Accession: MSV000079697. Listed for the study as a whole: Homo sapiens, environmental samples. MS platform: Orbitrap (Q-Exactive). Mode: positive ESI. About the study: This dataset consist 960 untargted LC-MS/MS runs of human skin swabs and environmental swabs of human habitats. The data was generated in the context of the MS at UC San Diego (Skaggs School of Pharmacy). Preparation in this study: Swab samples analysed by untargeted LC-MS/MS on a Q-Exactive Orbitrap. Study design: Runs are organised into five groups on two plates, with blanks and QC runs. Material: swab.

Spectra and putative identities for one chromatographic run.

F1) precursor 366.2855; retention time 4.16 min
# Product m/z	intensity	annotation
81.0705	16	C6H9+
97.0653	7	C6H9O+
99.0809	41	C6H11O+
101.0965	9	C6H13O+
115.0757	32	C6H11O2+
117.0913	18	C6H13O2+
157.1223	100	C9H17O2+
158.1256	12
175.1332	8	C9H19O3+
349.2586	21	C18H37O6+ (NH3 lost)
Ion C18H40NO6+, likely [M+NH4]+ of C18H36O6; structure open.
Chance of each structure for C18H36O6 [M+NH4]+: 7% CC1COC(C)COC(C)COC(C)COC(C)COC(C)CO1; 4% 1,5,9,13,17,21-hexaoxacyclotetracosane, C1COCCCOCCCOCCCOCCCOCCCOC1; 4% C=CCOCC(C)OCC(C)OCC(C)OCC(C)OCC(C)O; 85% something else

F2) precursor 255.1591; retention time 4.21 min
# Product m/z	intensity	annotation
95.0860	5	C7H11+
109.1015	16	C8H13+
137.0961	6	C9H13O+
139.0753	12	C8H11O2+
149.1324	10	C11H17+
151.1480	11	C11H19+
167.1430	8	C11H19O+ (C3H4O3 lost)
195.1379	100	C12H19O2+ (C2H4O2 lost)
196.1413	17
255.1586	11	C14H23O4+ (precursor)
Ion formula C14H23O4+; adduct and structure open.

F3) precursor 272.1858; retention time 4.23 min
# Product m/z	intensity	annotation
109.1015	8	C8H13+
137.0962	4
139.0753	6	C8H11O2+
149.1325	5	C11H17+
151.1482	5	C11H19+
159.0205	4
195.1380	100	C12H19O2+ (C2H7NO2 lost)
196.1413	16
255.1588	55	C14H23O4+ (NH3 lost)
256.1623	11
Ion formula C14H26NO4+; adduct and structure open.

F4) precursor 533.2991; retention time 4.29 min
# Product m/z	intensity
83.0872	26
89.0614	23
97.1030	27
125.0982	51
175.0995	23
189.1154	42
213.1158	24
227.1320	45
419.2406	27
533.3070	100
Unassigned.

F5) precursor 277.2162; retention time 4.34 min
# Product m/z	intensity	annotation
81.0705	44	C6H9+
91.0548	54	C7H7+
93.0704	42	C7H9+
95.0860	48	C7H11+
105.0702	48	C8H9+
107.0858	45	C8H11+
131.0492	100	C9H7O+
132.0570	71	C9H8O+•
149.0234	86
233.1324	53
Ion formula C18H29O2+; adduct and structure open.

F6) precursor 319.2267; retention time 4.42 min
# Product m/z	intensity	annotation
109.1015	39	C8H13+
123.1170	32	C9H15+
133.1012	23
147.1168	29	C11H15+
151.1118	27	C10H15O+
255.2106	68	C19H27+ (CH2O2 + H2O lost)
273.2210	100	C19H29O+ (CH2O2 lost)
274.2243	29
301.2156	47	C20H29O2+ (H2O lost)
319.2257	48	C20H31O3+ (precursor)
Ion formula C20H31O3+; adduct and structure open. Likely class: Prenol lipids.

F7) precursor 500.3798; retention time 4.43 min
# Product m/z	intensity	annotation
87.0446	13	C4H7O2+
89.0602	100	C4H9O2+
103.0758	19	C5H11O2+
115.1120	77	C7H15O+
117.0912	14	C6H13O2+
133.0860	59
147.1015	23	C7H15O3+
173.1536	57	C10H21O2+
177.1120	18	C8H17O4+
191.1276	14	C9H19O4+
Ion C24H54NO9+, likely [M+NH4]+ of C24H50O9; structure open. Likely class: Organooxygen compounds.

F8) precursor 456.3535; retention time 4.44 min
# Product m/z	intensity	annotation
87.0446	14	C4H7O2+
89.0602	100	C4H9O2+
103.0758	28	C5H11O2+
115.1121	94	C7H15O+
117.0913	19	C6H13O2+
133.0860	75
147.1016	22	C7H15O3+
173.1536	73	C10H21O2+
191.1278	22	C9H19O4+
439.3267	15	C22H47O8+ (NH3 lost)
Ion C22H50NO8+, likely [M+NH4]+ of C22H46O8; structure open. Likely class: Organooxygen compounds.
Chance of each structure for C22H46O8 [M+NH4]+: 11% CCCCOCC(C)OCC(C)OCC(C)OCC(C)OCCOCCOCCO (in silico); 89% something else

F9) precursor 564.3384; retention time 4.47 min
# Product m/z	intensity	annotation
83.0861	51	C6H11+
97.1017	54	C7H13+
125.0963	84	C8H13O+
143.0703	42	C7H11O3+
175.0967	49	C8H15O4+
189.1121	90	C9H17O4+
213.1118	49	C11H17O4+
227.1276	100	C12H19O4+
245.1380	50	C12H21O5+
529.3008	41	C27H45O10+ (H2O + NH3 lost)
Ion formula C27H50NO11+; adduct and structure open.

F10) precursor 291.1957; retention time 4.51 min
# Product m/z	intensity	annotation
81.0705	34	C6H9+
93.0704	39	C7H9+
95.0860	39	C7H11+
107.0859	37	C8H11+
121.1013	33	C9H13+
131.0492	100	C9H7O+
133.1014	25
273.1848	37	C18H25O2+ (H2O lost)
275.2045	29
291.1949	96	C18H27O3+ (precursor)
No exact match. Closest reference: 8-[3-oxo-2-[(E)-pent-2-enyl]cyclopenten-1-yl]octanoic acid, CCC=CCC1=C(CCCCCCCC(=O)O)CCC1=O ([M+H]+ 293.2111), shifted by -2.0157 (-H2). (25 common, 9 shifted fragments) So [M+H]+ of C18H26O3. Treat the relationship as a lead only.

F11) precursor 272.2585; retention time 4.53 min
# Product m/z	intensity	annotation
81.0704	2	C6H9+
85.1016	2	C6H13+
95.0861	2	C7H11+
104.0710	22	C4H10NO2+
106.0866	1	C4H12NO2+
119.0856	2	C9H11+
227.1426	2
254.2476	8	C16H32NO+ (H2O lost)
255.2512	2
272.2583	100	C16H34NO2+ (precursor)
Ion formula C16H34NO2+; adduct and structure open.

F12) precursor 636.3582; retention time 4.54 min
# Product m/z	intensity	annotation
95.0860	22	C7H11+
97.1016	31	C7H13+
125.0963	52	C8H13O+
189.1121	62	C9H17O4+
213.1119	28	C11H17O4+
227.1276	100	C12H19O4+
413.2164	24	C21H33O8+
415.2344	18	C21H35O8+
431.2268	35	C21H35O9+
555.3170	21	C29H47O10+ (CH7NO3 lost)
Ion C30H54NO13+, likely [M+NH4]+ of C30H50O13; structure open.

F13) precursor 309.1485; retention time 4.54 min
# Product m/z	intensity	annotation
107.0495	43	C7H7O+
133.0649	48	C9H9O+
137.0598	58	C8H9O2+
161.0597	35	C10H9O2+
162.0676	60	C10H10O2+•
185.0961	20	C13H13O+
235.0753	45	C16H11O2+ (C4H10O lost)
267.1013	22	C17H15O3+ (C3H6 lost)
277.1221	21	C19H17O2+ (CH4O lost)
309.1481	100	C20H21O3+ (precursor)
Ion formula C20H21O3+; adduct and structure open.

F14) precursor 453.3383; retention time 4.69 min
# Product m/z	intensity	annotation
95.0860	75	C7H11+
107.0858	82	C8H11+
109.1014	56	C8H13+
119.0857	72	C9H11+
133.1012	59
145.1011	57	C11H13+
187.1479	80	C14H19+
189.1634	60	C14H21+
201.1637	100	C15H21+
205.1587	71	C14H21O+
Ion formula C30H45O3+; adduct and structure open. Likely class: Prenol lipids.

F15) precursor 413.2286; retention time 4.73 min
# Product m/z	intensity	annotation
83.0861	34	C6H11+
89.0602	24	C4H9O2+
98.9846	39	H4O4P+
101.0965	42	C6H13O+
119.0857	42	C9H11+
125.0000	30	C2H6O4P+
143.0104	56	C2H8O5P+
199.0729	62	C6H16O5P+
243.0991	100	C8H20O6P+
343.1879	40	C14H32O7P+ (C4H6O lost)
Ion C18H38O8P+, likely [M+H]+ of C18H37O8P; structure open.

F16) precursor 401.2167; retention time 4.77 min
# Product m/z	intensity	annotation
83.0861	10	C6H11+
101.0601	34	C5H9O2+
111.0444	63	C6H7O2+
125.0962	10	C8H13O+
129.0547	68	C6H9O3+
147.0652	40	C6H11O4+
183.1016	29	C10H15O3+
201.1121	100	C10H17O4+
202.1154	12
401.2138	12	C20H33O8+ (precursor)
Ion formula C20H33O8+; adduct and structure open.

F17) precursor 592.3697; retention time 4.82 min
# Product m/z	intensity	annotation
97.1016	53	C7H13+
125.0962	85	C8H13O+
189.1120	100	C9H17O4+
227.1276	91	C12H19O4+
245.1381	27	C12H21O5+
369.2268	47	C20H33O6+
387.2373	63	C20H35O7+
415.2321	33	C21H35O8+
539.3212	27	C29H47O9+ (2 H2O + NH3 lost)
557.3315	24	C29H49O10+ (H2O + NH3 lost)
Ion C29H54NO11+, likely [M+NH4]+ of C29H50O11; structure open.

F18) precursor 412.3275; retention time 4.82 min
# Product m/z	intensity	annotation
89.0603	100	C4H9O2+
90.0635	6
95.0861	7	C7H11+
133.0650	8	C9H9O+
133.0860	50
177.1122	17	C8H17O4+
201.1848	9	C12H25O2+
283.1750	12	C12H27O7+
298.1908	7
395.3002	22	C20H43O7+ (NH3 lost)
Ion C20H46NO7+, likely [M+NH4]+ of C20H42O7; structure open. Likely class: Organooxygen compounds.
Chance of each structure for C20H42O7 [M+NH4]+: 38% CCCCCCCCOCCOCCOCCOCCOCCOCCO; 4% CCCCC(CC)COCCOCCOCCOCCOCCOCCO; 58% something else

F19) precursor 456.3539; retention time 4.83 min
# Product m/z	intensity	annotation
87.0446	6	C4H7O2+
89.0603	100	C4H9O2+
95.0860	6	C7H11+
107.0859	5	C8H11+
117.0913	6	C6H13O2+
133.0860	53
177.1122	18	C8H17O4+
201.1849	10	C12H25O2+
327.2005	6	C14H31O8+
439.3268	14	C22H47O8+ (NH3 lost)
Ion C22H50NO8+, likely [M+NH4]+ of C22H46O8; structure open. Likely class: Organooxygen compounds.
Chance of each structure for C22H46O8 [M+NH4]+: 50% CCCCCCCCOCCOCCOCCOCCOCCOCCOCCO; 7% CCCCC(CC)COCCOCCOCCOCCOCCOCCOCCO; 43% something else

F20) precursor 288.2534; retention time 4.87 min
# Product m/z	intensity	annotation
88.0762	49	C4H10NO+
106.0866	100	C4H12NO2+
107.0900	5
227.2004	21	C14H27O2+ (C2H7NO lost)
228.2038	4
270.2424	3
288.2531	15	C16H34NO3+ (precursor)
[M+H]+ of C16H33NO3: Lauryl diethanolamide, CCCCCCCCCCCC(=O)N(CCO)CCO, or an isomer much like it.
Chance of each structure for C16H33NO3 [M+H]+: 16% Lauryl diethanolamide, CCCCCCCCCCCC(=O)N(CCO)CCO; 84% something else

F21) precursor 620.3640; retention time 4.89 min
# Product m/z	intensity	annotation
97.1016	31	C7H13+
125.0962	52	C8H13O+
153.0909	17	C9H13O2+
171.1015	17	C9H15O3+
189.1120	53	C9H17O4+
227.1276	100	C12H19O4+
397.2218	46	C21H33O7+
415.2321	56	C21H35O8+
416.2357	16
567.3160	18	C30H47O10+ (2 H2O + NH3 lost)
Tentative composition C30H54NO12+.

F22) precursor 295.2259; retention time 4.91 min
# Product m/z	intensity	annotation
81.0705	82	C6H9+
93.0704	60	C7H9+
95.0860	75	C7H11+
107.0858	56	C8H11+
109.1015	65	C8H13+
121.1014	46	C9H13+
133.0648	45	C9H9O+
277.2159	100	C18H29O2+ (H2O lost)
279.2315	52
295.2265	60	C18H31O3+ (precursor)
Ion formula C18H31O3+; adduct and structure open.

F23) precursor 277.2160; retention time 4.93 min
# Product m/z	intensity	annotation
81.0705	63	C6H9+
93.0704	53	C7H9+
95.0860	61	C7H11+
107.0859	49	C8H11+
109.1016	45	C8H13+
119.0858	38	C9H11+
121.1014	47	C9H13+
135.1168	40	C10H15+
149.0234	58
277.2163	100	C18H29O2+ (precursor)
Ion formula C18H29O2+; adduct and structure open.

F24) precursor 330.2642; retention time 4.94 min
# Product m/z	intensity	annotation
81.0705	100	C6H9+
93.0704	71	C7H9+
95.0860	82	C7H11+
109.1015	78	C8H13+
121.1015	52	C9H13+
139.1118	49	C9H15O+
173.1195	54	C12H15N+•
268.2635	55	C17H34NO+ (CH2O3 lost)
277.2161	74	C18H29O2+ (2 H2O + NH3 lost)
313.2241	54
Ion formula C18H36NO4+; adduct and structure open.

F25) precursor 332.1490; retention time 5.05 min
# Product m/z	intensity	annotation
105.0338	11	C7H5O+ benzoyl
149.0596	100	C9H9O2+
150.0629	12
Best structure, with high confidence: Diethylene glycol dibenzoate, O=C(OCCOCCOC(=O)c1ccccc1)c1ccccc1 (C18H18O5, [M+NH4]+). Likely class: Benzene and substituted derivatives.
Chance of each structure for C18H18O5 [M+NH4]+: 97% Diethylene glycol dibenzoate, O=C(OCCOCCOC(=O)c1ccccc1)c1ccccc1; 3% something else

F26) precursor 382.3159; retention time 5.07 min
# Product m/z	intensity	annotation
85.1017	20	C6H13+
89.0602	100	C4H9O2+
90.0635	5
133.0860	55
134.0892	4
177.1121	11	C8H17O4+
215.2004	7
239.1486	22	C10H23O6+
365.2895	29	C19H41O6+ (NH3 lost)
366.2945	11
Ion C19H44NO6+, likely [M+NH4]+ of C19H40O6; structure open. Likely class: Organooxygen compounds.
Chance of each structure for C19H40O6 [M+NH4]+: 30% 3,6,9,12,15-Pentaoxatetracosan-1-ol, CCCCCCCCCOCCOCCOCCOCCOCCO; 5% CC(C)CCCCCCOCCOCCOCCOCCOCCO; 3% CCCCCC(C)CCOCCOCCOCCOCCOCCO; 62% something else

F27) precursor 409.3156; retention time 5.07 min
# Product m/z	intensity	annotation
85.1017	20	C6H13+
87.0446	4
89.0602	100	C4H9O2+
90.0635	5
133.0860	42
177.1120	10	C8H17O4+
199.1689	3
215.2003	4
283.1747	4	C12H27O7+
365.2892	4	C19H41O6+ (C2H4O lost)
Ion C21H45O7+, likely [M+H]+ of C21H44O7; structure open. Likely class: Organooxygen compounds.
Chance of each structure for C21H44O7 [M+H]+: 49% CCCCCCCCCOCCOCCOCCOCCOCCOCCO; 51% something else

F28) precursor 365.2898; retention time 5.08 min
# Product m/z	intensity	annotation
85.1017	22	C6H13+
89.0602	100	C4H9O2+
90.0635	5
133.0860	44
134.0893	4
151.0966	4
177.1121	7	C8H17O4+
195.1228	3
239.1487	10	C10H23O6+
365.2915	3	C19H41O6+ (precursor)
Ion C19H41O6+, likely [M+H]+ of C19H40O6; structure open. Likely class: Organooxygen compounds.
Chance of each structure for C19H40O6 [M+H]+: 44% 3,6,9,12,15-Pentaoxatetracosan-1-ol, CCCCCCCCCOCCOCCOCCOCCOCCO; 6% CCCCCC(C)CCOCCOCCOCCOCCOCCO; 4% CCCCCCC(C)COCCOCCOCCOCCOCCO; 4% CC(C)CCCCCCOCCOCCOCCOCCOCCO; 3% CCC(C)CCCCCOCCOCCOCCOCCOCCO; 39% something else

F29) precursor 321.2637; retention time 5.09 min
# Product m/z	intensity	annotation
81.0704	7	C6H9+
85.1017	22	C6H13+
89.0602	100
95.0859	10	C7H11+
133.0860	35
135.1168	8	C10H15+
149.1324	7	C11H17+
195.1226	20	C8H19O5+
277.2523	9
321.2651	7	C17H37O5+ (precursor)
Ion C17H37O5+, likely [M+H]+ of C17H36O5; structure open.
Chance of each structure for C17H36O5 [M+H]+: 49% 2-[2-[2-(2-nonoxyethoxy)ethoxy]ethoxy]ethanol, CCCCCCCCCOCCOCCOCCOCCO; 4% 2-[2-[2-[2-(7-methyloctoxy)ethoxy]ethoxy]ethoxy]ethanol, CC(C)CCCCCCOCCOCCOCCOCCO; 4% 2-[2-[2-[2-(2-methyloctoxy)ethoxy]ethoxy]ethoxy]ethanol, CCCCCCC(C)COCCOCCOCCOCCO; 4% 2-[2-[2-[2-(3-methyloctoxy)ethoxy]ethoxy]ethoxy]ethanol, CCCCCC(C)CCOCCOCCOCCOCCO; 3% 2-[2-[2-[2-(6-methyloctoxy)ethoxy]ethoxy]ethoxy]ethanol, CCC(C)CCCCCOCCOCCOCCOCCO; 36% something else

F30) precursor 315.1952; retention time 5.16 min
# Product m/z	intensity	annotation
105.0338	6
147.0804	4	C10H11O+
149.0597	33
187.1116	100	C13H15O+
188.1149	18
199.1115	9	C14H15O+
213.1271	5	C15H17O+
227.1429	7	C16H19O+ (C4H8O2 lost)
269.1896	8	C19H25O+ (CH2O2 lost)
315.1952	61	C20H27O3+ (precursor)
Putatively 1,4a-dimethyl-9-oxo-7-propan-2-yl-3,4,10,10a-tetrahydro-2H-phenanthrene-1-carboxylic acid (C20H26O3, [M+H]+): CC(C)c1ccc2c(c1)C(=O)CC1C(C)(C(=O)O)CCCC21C
